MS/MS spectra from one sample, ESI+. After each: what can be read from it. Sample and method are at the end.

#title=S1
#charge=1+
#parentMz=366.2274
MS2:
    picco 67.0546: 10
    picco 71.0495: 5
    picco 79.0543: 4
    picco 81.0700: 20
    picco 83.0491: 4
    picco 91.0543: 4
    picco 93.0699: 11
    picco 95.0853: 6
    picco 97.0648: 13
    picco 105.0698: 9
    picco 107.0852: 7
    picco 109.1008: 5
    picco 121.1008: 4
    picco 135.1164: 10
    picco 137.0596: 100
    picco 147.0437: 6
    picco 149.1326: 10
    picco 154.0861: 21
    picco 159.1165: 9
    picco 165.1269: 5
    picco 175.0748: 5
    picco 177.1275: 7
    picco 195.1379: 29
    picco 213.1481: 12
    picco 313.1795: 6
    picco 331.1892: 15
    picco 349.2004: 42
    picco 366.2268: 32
The ion is C20H32NO5+. It comes off at 3.5 min.
Peak assignments: 366.2268 = C20H32NO5+ (precursor) | 349.2004 = C20H29O5+ (NH3 lost) | 331.1892 = C20H27O4+ (H2O + NH3 lost) | 313.1795 = C20H25O3+ (2 H2O + NH3 lost) | 213.1481 = C12H21O3+ | 195.1379 = C12H19O2+ | 177.1275 = C12H17O+ | 175.0748 = C11H11O2+ | 165.1269 = C11H17O+ | 159.1165 = C12H15+ | 154.0861 = C8H12NO2+ | 149.1326 = C11H17+ | 147.0437 = C9H7O2+ | 137.0596 = C8H9O2+ | 135.1164 = C10H15+ | 121.1008 = C9H13+ | 109.1008 = C8H13+ | 107.0852 = C8H11+ | 105.0698 = C8H9+ | 97.0648 = C6H9O+ | 95.0853 = C7H11+ | 93.0699 = C7H9+ | 91.0543 = C7H7+ | 83.0491 = C5H7O+ | 81.0700 = C6H9+ | 79.0543 = C6H7+ | 71.0495 = C4H7O+ | 67.0546 = C5H7+

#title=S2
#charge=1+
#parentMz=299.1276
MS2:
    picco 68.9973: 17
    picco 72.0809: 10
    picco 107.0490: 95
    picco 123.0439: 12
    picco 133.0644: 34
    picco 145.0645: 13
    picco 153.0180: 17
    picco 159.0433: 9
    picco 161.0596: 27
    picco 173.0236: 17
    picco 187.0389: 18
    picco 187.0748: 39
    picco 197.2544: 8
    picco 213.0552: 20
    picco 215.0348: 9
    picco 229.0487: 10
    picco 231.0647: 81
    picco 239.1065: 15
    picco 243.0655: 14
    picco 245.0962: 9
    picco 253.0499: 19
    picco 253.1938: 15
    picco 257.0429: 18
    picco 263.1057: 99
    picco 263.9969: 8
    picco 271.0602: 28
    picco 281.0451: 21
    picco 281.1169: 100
The ion is C18H19O4+. Class: Furanoid lignans. It comes off at 3.3 min.
Peak assignments: 281.1169 = C18H17O3+ (H2O lost) | 263.1057 = C18H15O2+ (2 H2O lost) | 245.0962 = C18H13O+ (3 H2O lost) | 243.0655 = C14H11O4+ (C4H8 lost) | 239.1065 = C16H15O2+ (C2H4O2 lost) | 231.0647 = C13H11O4+ (C5H8 lost) | 229.0487 = C13H9O4+ (C5H10 lost) | 215.0348 = C12H7O4+ (C6H12 lost) | 213.0552 = C13H9O3+ (C5H10O lost) | 187.0748 = C12H11O2+ | 187.0389 = C11H7O3+ | 161.0596 = C10H9O2+ | 159.0433 = C10H7O2+ | 153.0180 = C7H5O4+ | 145.0645 = C10H9O+ | 133.0644 = C9H9O+ | 123.0439 = C7H7O2+ | 107.0490 = C7H7O+ | 68.9973 = C3HO2+

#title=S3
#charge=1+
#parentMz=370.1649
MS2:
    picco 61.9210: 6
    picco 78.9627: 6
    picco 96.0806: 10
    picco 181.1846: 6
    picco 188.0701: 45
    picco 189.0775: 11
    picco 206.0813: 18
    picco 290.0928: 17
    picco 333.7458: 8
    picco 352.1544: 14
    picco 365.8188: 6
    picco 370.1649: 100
The ion is C21H24NO5+. It comes off at 3.4 min.
Peak assignments: 370.1649 = C21H24NO5+ (precursor) | 352.1544 = C21H22NO4+ (H2O lost) | 290.0928 = C19H14O3+• | 206.0813 = C11H12NO3+ | 189.0775 = C11H11NO2+• | 188.0701 = C11H10NO2+ | 96.0806 = C6H10N+

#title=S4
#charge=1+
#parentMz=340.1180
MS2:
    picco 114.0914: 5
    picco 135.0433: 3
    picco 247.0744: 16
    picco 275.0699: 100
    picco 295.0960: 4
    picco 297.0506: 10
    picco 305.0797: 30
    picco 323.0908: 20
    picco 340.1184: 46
The ion is C19H18NO5+. It comes off at 3.3 min.
Peak assignments: 340.1184 = C19H18NO5+ (precursor) | 323.0908 = C19H15O5+ (NH3 lost) | 305.0797 = C19H13O4+ (H2O + NH3 lost) | 275.0699 = C18H11O3+ (CH7NO2 lost) | 247.0744 = C17H11O2+ (C2H7NO3 lost)

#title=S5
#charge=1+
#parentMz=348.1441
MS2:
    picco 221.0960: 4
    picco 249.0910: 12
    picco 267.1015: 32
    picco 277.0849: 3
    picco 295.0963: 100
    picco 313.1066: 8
The ion is C18H22NO6+. It comes off at 3.4 min.
Peak assignments: 313.1066 = C18H17O5+ (H2O + NH3 lost) | 295.0963 = C18H15O4+ (2 H2O + NH3 lost) | 267.1015 = C17H15O3+ (CH7NO3 lost) | 249.0910 = C17H13O2+ (CH9NO4 lost) | 221.0960 = C16H13O+

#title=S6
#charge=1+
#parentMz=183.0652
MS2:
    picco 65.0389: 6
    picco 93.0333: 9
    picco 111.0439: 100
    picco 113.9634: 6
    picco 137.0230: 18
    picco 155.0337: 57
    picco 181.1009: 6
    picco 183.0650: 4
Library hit: Ethyl 3,4-dihydroxybenzoate; C9H10O4; [M+H]+; CCOC(=O)c1ccc(O)c(O)c1. No standard was run, so an isomer is possible. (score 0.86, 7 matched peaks). It comes off at 3.3 min.
Peak assignments: 183.0650 = C9H11O4+ (precursor) | 155.0337 = C7H7O4+ (C2H4 lost) | 137.0230 = C7H5O3+ (C2H6O lost) | 111.0439 = C6H7O2+ from *c1ccc(O)c(O)c1 | 65.0389 = C5H5+

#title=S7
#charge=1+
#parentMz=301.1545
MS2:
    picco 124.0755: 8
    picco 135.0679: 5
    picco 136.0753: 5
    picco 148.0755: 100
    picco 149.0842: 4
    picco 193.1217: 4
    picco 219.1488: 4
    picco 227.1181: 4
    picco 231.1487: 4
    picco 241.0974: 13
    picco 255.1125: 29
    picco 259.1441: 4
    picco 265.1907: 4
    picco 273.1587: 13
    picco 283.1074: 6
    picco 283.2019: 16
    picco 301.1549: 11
The ion is C17H21N2O3+. It comes off at 3.5 min.
Peak assignments: 301.1549 = C17H21N2O3+ (precursor) | 273.1587 = C16H21N2O2+ (CO lost) | 259.1441 = C15H19N2O2+ (C2H2O lost) | 255.1125 = C15H15N2O2+ (C2H6O lost) | 241.0974 = C14H13N2O2+ (C3H8O lost) | 231.1487 = C14H19N2O+ (C3H2O2 lost) | 227.1181 = C14H15N2O+ (C3H6O2 lost) | 148.0755 = C9H10NO+ | 136.0753 = C8H10NO+ | 124.0755 = C7H10NO+

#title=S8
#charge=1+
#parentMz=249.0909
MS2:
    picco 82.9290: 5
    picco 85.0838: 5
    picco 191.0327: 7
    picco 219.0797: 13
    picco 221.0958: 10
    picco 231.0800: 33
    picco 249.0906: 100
C17H13O2+; most likely C17H12O2 as [M+H]+. No structure assigned. It comes off at 3.4 min.
Peak assignments: 249.0906 = C17H13O2+ (precursor) | 231.0800 = C17H11O+ (H2O lost) | 221.0958 = C16H13O+ (CO lost) | 219.0797 = C16H11O+ (CH2O lost)

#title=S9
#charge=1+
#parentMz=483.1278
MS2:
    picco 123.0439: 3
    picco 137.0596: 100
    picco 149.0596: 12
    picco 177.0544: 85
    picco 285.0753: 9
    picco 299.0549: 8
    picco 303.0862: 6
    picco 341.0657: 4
C25H23O10+; most likely C25H22O10 as [M+H]+. No structure assigned. It comes off at 3.3 min.
Peak assignments: 303.0862 = C16H15O6+ | 299.0549 = C16H11O6+ | 285.0753 = C16H13O5+ | 177.0544 = C10H9O3+ | 149.0596 = C9H9O2+ | 137.0596 = C8H9O2+

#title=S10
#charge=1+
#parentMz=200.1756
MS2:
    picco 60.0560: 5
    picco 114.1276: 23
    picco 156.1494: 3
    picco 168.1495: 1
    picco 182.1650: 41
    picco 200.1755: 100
C10H22N3O+; most likely C10H21N3O as [M+H]+. No structure assigned. It comes off at 3.5 min.
Possible structures for C10H21N3O [M+H]+ (probability): 14% CCCCCCC1CC(O)NC(N)=N1 (in silico) | 86% not listed
Peak assignments: 200.1755 = C10H22N3O+ (precursor) | 182.1650 = C10H20N3+ (H2O lost) | 156.1494 = C8H18N3+ (C2H4O lost) | 114.1276 = C7H16N+ (C3H6N2O lost)

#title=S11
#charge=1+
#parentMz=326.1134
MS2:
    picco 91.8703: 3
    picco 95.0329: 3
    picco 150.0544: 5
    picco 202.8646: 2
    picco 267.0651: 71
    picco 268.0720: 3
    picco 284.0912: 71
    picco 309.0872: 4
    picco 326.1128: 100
Ion formula probably C17H16N3O4+. It comes off at 3.3 min.
Peak assignments: 326.1128 = C17H16N3O4+ (precursor) | 309.0872 = C17H13N2O4+ (NH3 lost) | 284.0912 = C16H14NO4+ (CH2N2 lost) | 267.0651 = C16H11O4+ (CH5N3 lost) | 150.0544 = C8H8NO2+ | 95.0329 = C2H7O4+

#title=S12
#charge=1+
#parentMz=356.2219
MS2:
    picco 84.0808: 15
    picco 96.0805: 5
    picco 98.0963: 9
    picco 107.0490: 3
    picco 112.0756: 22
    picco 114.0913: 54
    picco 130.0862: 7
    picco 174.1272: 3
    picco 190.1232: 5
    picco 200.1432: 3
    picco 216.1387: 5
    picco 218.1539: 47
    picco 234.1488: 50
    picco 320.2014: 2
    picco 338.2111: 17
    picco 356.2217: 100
The ion is C22H30NO3+. It comes off at 3.5 min.
Peak assignments: 356.2217 = C22H30NO3+ (precursor) | 338.2111 = C22H28NO2+ (H2O lost) | 234.1488 = C14H20NO2+ | 218.1539 = C14H20NO+ | 216.1387 = C14H18NO+ | 200.1432 = C14H18N+ | 190.1232 = C12H16NO+ | 174.1272 = C12H16N+ | 130.0862 = C6H12NO2+ | 114.0913 = C6H12NO+ | 112.0756 = C6H10NO+ | 107.0490 = C7H7O+ | 98.0963 = C6H12N+ | 96.0805 = C6H10N+ | 84.0808 = C5H10N+

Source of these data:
Source given for the study: environmental samples
MS platform: Q Exactive
Run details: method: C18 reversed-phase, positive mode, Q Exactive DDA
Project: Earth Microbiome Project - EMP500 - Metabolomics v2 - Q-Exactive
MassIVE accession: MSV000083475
